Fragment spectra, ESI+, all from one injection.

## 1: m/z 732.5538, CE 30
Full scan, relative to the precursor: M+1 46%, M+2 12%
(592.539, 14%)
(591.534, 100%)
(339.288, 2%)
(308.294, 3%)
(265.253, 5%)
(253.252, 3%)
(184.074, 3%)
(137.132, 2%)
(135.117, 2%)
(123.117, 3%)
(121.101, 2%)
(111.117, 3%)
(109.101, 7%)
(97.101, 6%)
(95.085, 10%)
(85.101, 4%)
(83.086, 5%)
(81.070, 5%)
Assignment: Lipid: PE 35:1 (C40H78NO8P, [M+H]+). It comes off at 14.9 min.
Assigned peaks: 591.534 C38H71O4+ | 265.253 C18H33O+ | 109.101 C8H13+ | 97.101 C7H13+ | 95.085 C7H11+ | 83.086 C6H11+ | 81.070 C6H9+

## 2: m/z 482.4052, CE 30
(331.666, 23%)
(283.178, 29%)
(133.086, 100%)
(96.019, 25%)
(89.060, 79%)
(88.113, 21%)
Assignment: Ion formula C25H56NO7+; adduct and structure open. Class: Organooxygen compounds. Estimated probability 0.98. It comes off at 15.0 min.

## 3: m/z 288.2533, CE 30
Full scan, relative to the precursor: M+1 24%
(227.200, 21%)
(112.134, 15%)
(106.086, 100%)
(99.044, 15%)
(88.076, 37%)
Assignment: [M+H]+ of C16H33NO3: Lauryl diethanolamide, CCCCCCCCCCCC(=O)N(CCO)CCO, or an isomer much like it. Class: Fatty Acyls. Estimated probability 0.98. It comes off at 14.9 min.
Assigned peaks: 227.200 C14H27O2+ | 106.086 C4H12NO2+ | 99.044 C5H7O2+ | 88.076 C4H10NO+
Possible structures for C16H33NO3 [M+H]+ (probability): Lauryl diethanolamide, CCCCCCCCCCCC(=O)N(CCO)CCO 0.16 | none of these 0.84

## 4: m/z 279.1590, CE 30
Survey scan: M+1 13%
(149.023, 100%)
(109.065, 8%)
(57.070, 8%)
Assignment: Ion formula C16H23O4+; adduct and structure open. Class: Benzene and substituted derivatives. Estimated probability 1.00. It comes off at 14.9 min.
Assigned peaks: 149.023 C8H5O3+ | 109.065 C7H9O+ | 57.070 C4H9+
Possible structures for C16H22O4 [M+H]+ (probability): Dibutyl phthalate, CCCCOC(=O)c1ccccc1C(=O)OCCCC 0.32 | Diisobutyl phthalate, CC(C)COC(=O)c1ccccc1C(=O)OCC(C)C 0.08 | Octyl hydrogen phthalate, CCCCCCCCOC(=O)c1ccccc1C(=O)O 0.07 | none of these 0.53

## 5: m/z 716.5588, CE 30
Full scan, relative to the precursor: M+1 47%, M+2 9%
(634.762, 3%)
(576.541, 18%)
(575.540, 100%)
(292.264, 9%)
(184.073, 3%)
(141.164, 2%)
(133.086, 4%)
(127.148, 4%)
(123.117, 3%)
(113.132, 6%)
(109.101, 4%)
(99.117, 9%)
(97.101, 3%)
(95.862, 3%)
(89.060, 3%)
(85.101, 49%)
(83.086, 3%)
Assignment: Ion formula C40H79NO7P+; adduct and structure open. Class: Glycerophospholipids. Estimated probability 0.97. It comes off at 15.0 min.
Assigned peaks: 575.540 C38H71O3+ | 292.264 C19H34NO+ | 113.132 C8H17+ | 99.117 C7H15+ | 85.101 C6H13+

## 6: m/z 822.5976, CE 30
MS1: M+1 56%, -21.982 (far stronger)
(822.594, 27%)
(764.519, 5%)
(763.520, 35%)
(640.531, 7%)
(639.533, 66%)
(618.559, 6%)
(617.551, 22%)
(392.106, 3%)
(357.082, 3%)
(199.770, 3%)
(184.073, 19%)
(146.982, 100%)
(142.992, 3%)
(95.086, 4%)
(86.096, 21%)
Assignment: Ion formula probably C45H86NNaO8P+. It comes off at 14.9 min.
Assigned peaks: 822.594 C45H86NNaO8P+ (precursor) | 764.519 C41H76NNaO8P+ | 618.559 C43H72NO+ | 617.551 C43H71NO+• | 146.982 C2H5NaO4P+ | 86.096 C5H12N+

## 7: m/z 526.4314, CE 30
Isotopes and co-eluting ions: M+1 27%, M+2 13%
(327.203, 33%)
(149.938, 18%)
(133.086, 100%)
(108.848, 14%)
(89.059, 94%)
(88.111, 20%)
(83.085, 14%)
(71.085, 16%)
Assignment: Ion formula C27H60NO8+; adduct and structure open. Class: Organooxygen compounds. Estimated probability 0.98. It comes off at 15.0 min.
Assigned peaks: 83.085 C6H11+ | 71.085 C5H11+

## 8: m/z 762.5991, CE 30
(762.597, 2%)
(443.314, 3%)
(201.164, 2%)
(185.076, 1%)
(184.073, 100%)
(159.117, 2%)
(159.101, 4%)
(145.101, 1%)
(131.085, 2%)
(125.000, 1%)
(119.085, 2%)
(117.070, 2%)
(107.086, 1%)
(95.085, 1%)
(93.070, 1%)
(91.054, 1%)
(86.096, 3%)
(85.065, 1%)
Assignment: Likely formula C42H84NO8P ([M+H]+, ion C42H85NO8P+). Class: Glycerophospholipids. Estimated probability 0.97. It comes off at 14.9 min.
Assigned peaks: 762.597 C42H85NO8P+ (precursor) | 184.073 C5H15NO4P+

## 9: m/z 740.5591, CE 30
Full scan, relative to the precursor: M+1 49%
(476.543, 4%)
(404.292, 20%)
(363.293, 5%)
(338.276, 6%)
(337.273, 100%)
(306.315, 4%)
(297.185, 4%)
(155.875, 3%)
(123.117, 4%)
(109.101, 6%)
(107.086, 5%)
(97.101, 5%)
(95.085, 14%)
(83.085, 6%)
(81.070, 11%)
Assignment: Ion formula C42H79NO7P+; adduct and structure open. Class: Glycerophospholipids. Estimated probability 0.99. It comes off at 14.9 min.
Assigned peaks: 404.292 C21H43NO4P+ | 337.273 C21H37O3+ | 306.315 C21H40N+ | 123.117 C9H15+ | 109.101 C8H13+ | 107.086 C8H11+ | 97.101 C7H13+ | 95.085 C7H11+ | 83.085 C6H11+ | 81.070 C6H9+

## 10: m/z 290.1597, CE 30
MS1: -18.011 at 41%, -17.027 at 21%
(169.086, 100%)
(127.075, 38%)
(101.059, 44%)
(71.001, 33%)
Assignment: Ion formula C13H24NO6+; adduct and structure open. Estimated probability 0.98. It comes off at 14.9 min.
Assigned peaks: 169.086 C9H13O3+ | 127.075 C7H11O2+ | 101.059 C5H9O2+

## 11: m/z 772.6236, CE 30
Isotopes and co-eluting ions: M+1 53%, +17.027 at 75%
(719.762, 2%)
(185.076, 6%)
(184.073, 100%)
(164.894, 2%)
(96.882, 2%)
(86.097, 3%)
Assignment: Lipid: PC O-36:2 (C44H86NO7P, [M+H]+). It comes off at 14.8 min.
Assigned peaks: 184.073 C5H15NO4P+

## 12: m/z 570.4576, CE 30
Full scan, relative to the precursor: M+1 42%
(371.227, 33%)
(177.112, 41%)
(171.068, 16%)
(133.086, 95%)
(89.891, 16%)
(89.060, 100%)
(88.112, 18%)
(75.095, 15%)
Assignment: Likely formula C29H60O9 ([M+NH4]+, ion C29H64NO9+). Class: Organooxygen compounds. Estimated probability 0.93. It comes off at 15.0 min.
Assigned peaks: 371.227 C16H35O9+ | 177.112 C8H17O4+ | 133.086 C6H13O3+ | 89.060 C4H9O2+
Possible structures for C29H60O9 [M+NH4]+ (probability): CCCCCCCCCCCC(C)OCCOCCOCCOCCOCCOCCOCCOCCO 0.26 | CCCCCCCCCCCCCOCCOCCOCCOCCOCCOCCOCCOCCO 0.14 | CCCCCCCCCCC(CC)OCCOCCOCCOCCOCCOCCOCCOCCO (in silico) 0.04 | CCCCCCC(CCCCCC)OCCOCCOCCOCCOCCOCCOCCOCCO (in silico) 0.03 | none of these 0.53

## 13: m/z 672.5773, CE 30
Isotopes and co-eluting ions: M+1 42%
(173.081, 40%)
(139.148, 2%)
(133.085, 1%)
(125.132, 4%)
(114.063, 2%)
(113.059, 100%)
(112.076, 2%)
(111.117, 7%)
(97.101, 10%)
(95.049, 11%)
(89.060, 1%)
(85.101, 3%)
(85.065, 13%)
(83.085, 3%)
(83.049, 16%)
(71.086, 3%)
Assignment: Ion formula probably C39H78NO7+. Estimated probability 0.82. It comes off at 14.9 min.
Assigned peaks: 173.081 C8H13O4+ | 125.132 C9H17+ | 113.059 C6H9O2+ | 111.117 C8H15+ | 97.101 C7H13+ | 95.049 C6H7O+ | 85.065 C5H9O+ | 83.049 C5H7O+

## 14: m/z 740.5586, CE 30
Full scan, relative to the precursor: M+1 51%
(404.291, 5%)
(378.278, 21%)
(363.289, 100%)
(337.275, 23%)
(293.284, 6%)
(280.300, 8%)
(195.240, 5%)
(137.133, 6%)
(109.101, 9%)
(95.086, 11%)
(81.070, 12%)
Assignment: Ion formula C42H79NO7P+; adduct and structure open. Class: Glycerophospholipids. Estimated probability 1.00. It comes off at 15.0 min.
Assigned peaks: 404.291 C21H43NO4P+ | 378.278 C26H36NO+ | 363.289 C23H39O3+ | 280.300 C19H38N+ | 137.133 C10H17+ | 109.101 C8H13+ | 95.086 C7H11+ | 81.070 C6H9+

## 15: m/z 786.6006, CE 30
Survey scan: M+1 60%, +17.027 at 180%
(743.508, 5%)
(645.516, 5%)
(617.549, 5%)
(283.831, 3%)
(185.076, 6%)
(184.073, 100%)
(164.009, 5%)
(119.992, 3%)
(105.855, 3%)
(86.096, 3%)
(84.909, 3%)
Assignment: Level 3: PC 36:2 | C44H84NO8P | [M+H]+. It comes off at 14.9 min.
Assigned peaks: 617.549 C40H73O4+ | 184.073 C5H15NO4P+

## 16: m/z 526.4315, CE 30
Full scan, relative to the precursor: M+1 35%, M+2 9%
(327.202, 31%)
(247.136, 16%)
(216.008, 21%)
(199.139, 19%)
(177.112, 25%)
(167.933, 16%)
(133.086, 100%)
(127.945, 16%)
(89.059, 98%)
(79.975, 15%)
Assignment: Likely formula C27H56O8 ([M+NH4]+, ion C27H60NO8+). Class: Organooxygen compounds. Estimated probability 0.94. It comes off at 14.9 min.
Possible structures for C27H56O8 [M+NH4]+ (probability): CCCCCCCCCCCCCOCCOCCOCCOCCOCCOCCOCCO 0.19 | CCCCCCCCCCCC(C)OCCOCCOCCOCCOCCOCCOCCO (in silico) 0.10 | none of these 0.71

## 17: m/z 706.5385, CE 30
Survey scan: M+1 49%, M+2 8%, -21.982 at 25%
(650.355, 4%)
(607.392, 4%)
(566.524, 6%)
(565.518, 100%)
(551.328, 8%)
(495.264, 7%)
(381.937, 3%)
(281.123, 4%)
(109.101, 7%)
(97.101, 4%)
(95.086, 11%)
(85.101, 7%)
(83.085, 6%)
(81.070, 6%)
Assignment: PE 33:0, C38H76NO8P, [M+H]+; phosphatidylethanolamine by its class-specific fragments. It comes off at 14.9 min.
Assigned peaks: 565.518 C36H69O4+ | 109.101 C8H13+ | 95.086 C7H11+ | 85.101 C6H13+ | 83.085 C6H11+ | 81.070 C6H9+

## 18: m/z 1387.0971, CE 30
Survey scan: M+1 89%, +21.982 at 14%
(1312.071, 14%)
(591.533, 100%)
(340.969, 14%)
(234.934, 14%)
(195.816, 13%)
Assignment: Unknown. It comes off at 15.0 min.

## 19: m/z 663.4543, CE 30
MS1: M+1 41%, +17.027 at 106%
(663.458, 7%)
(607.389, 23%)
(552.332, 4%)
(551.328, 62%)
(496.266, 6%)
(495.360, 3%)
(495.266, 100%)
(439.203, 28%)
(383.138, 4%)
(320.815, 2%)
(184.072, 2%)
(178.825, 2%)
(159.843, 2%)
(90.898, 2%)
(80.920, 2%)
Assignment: [M+H]+, C42H63O4P, CC(C)(C)c1ccc(OP(=O)(Oc2ccc(C(C)(C)C)cc2C(C)(C)C)Oc2ccc(C(C)(C)C)cc2C(C)(C)C)c(C(C)(C)C)c1, Tris(2,4-di-tert-butylphenyl)phosphate [level 2]. Class: Organic acids and derivatives / Organic phosphoric acids and derivatives. It comes off at 15.0 min.
Assigned peaks: 663.458 C42H64O4P+ (precursor) | 607.389 C38H56O4P+ | 551.328 C34H48O4P+ | 495.266 C30H40O4P+ | 439.203 C26H32O4P+

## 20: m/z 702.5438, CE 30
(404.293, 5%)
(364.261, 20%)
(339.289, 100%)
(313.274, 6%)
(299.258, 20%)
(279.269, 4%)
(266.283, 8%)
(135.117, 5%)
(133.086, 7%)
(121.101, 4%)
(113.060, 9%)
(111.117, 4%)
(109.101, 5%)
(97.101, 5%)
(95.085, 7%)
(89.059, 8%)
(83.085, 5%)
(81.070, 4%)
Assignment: Likely formula C39H76NO7P ([M+H]+, ion C39H77NO7P+). Class: Glycerophospholipids. Estimated probability 0.93. It comes off at 14.9 min.
Assigned peaks: 404.293 C21H43NO4P+ | 364.261 C18H39NO4P+ | 339.289 C21H39O3+ | 299.258 C18H35O3+ | 266.283 C18H36N+ | 135.117 C10H15+ | 113.060 C6H9O2+ | 109.101 C8H13+ | 97.101 C7H13+ | 95.085 C7H11+ | 83.085 C6H11+ | 81.070 C6H9+

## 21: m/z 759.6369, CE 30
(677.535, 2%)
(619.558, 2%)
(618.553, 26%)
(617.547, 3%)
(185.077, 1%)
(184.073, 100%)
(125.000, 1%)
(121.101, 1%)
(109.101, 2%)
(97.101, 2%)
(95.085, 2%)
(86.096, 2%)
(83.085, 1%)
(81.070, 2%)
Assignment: [M+H]+ of SM 38:1;O2, C43H87N2O6P. Estimated probability 0.96. It comes off at 15.0 min.
Assigned peaks: 184.073 C5H15NO4P+

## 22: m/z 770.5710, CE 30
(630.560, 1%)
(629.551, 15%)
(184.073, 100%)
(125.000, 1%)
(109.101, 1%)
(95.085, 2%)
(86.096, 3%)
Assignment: Ion formula C43H81NO8P+; adduct and structure open. Class: Glycerophospholipids. Estimated probability 1.00. It comes off at 14.9 min.
Assigned peaks: 184.073 C5H15NO4P+

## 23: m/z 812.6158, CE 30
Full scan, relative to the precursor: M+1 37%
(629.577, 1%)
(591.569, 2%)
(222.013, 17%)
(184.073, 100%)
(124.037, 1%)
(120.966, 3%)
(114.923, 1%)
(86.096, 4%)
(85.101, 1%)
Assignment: [M+H]+ of PC 38:3, C46H86NO8P (rule-based lipid annotation). Only the total of carbons and double bonds is known. It comes off at 14.9 min.
Assigned peaks: 184.073 C5H15NO4P+

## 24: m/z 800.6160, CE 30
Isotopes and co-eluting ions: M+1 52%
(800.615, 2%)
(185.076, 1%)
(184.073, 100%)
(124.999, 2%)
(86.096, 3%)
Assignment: Likely formula C45H86NO8P ([M+H]+, ion C45H87NO8P+). Class: Glycerophospholipids. Estimated probability 0.98. It comes off at 15.0 min.
Assigned peaks: 800.615 C45H87NO8P+ (precursor) | 184.073 C5H15NO4P+

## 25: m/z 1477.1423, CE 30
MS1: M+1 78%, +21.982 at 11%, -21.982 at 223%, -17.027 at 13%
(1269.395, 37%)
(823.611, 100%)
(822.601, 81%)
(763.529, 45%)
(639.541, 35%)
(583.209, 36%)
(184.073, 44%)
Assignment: Unknown. It comes off at 14.9 min.

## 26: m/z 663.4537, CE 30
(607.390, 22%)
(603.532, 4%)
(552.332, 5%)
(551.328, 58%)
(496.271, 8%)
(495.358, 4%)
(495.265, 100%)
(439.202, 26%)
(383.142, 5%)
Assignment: Neutral formula C42H63O4P ([M+H]+); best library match Tris(2,4-di-tert-butylphenyl)phosphate, SMILES CC(C)(C)c1ccc(OP(=O)(Oc2ccc(C(C)(C)C)cc2C(C)(C)C)Oc2ccc(C(C)(C)C)cc2C(C)(C)C)c(C(C)(C)C)c1. (Organic phosphoric acids and derivatives). It comes off at 14.9 min.
Assigned peaks: 607.390 C38H56O4P+ | 551.328 C34H48O4P+ | 495.265 C30H40O4P+ | 439.202 C26H32O4P+

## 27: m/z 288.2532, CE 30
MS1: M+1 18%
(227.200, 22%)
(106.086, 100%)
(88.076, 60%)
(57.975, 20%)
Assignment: [M+H]+ of C16H33NO3: Lauryl diethanolamide, CCCCCCCCCCCC(=O)N(CCO)CCO, or an isomer much like it. Class: Fatty Acyls. Estimated probability 0.99. It comes off at 14.8 min.
Assigned peaks: 227.200 C14H27O2+ | 106.086 C4H12NO2+ | 88.076 C4H10NO+
Possible structures for C16H33NO3 [M+H]+ (probability): Lauryl diethanolamide, CCCCCCCCCCCC(=O)N(CCO)CCO 0.16 | none of these 0.84

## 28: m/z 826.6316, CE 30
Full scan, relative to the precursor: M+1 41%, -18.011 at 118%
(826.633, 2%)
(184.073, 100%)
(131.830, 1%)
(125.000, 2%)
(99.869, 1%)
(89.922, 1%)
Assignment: Ion formula C47H89NO8P+; adduct and structure open. Class: Glycerophospholipids. Estimated probability 0.95. It comes off at 15.0 min.
Assigned peaks: 826.633 C47H89NO8P+ (precursor) | 184.073 C5H15NO4P+

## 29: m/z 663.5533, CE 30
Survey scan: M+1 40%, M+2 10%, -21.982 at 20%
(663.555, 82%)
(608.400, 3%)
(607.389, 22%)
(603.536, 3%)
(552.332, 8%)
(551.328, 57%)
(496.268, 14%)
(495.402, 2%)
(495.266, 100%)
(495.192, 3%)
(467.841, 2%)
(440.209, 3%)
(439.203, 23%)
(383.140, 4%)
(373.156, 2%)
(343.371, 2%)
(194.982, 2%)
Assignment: Unknown. It comes off at 14.9 min.

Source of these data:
MS platform: Thermo Orbitrap ID-X Tribrid
Sample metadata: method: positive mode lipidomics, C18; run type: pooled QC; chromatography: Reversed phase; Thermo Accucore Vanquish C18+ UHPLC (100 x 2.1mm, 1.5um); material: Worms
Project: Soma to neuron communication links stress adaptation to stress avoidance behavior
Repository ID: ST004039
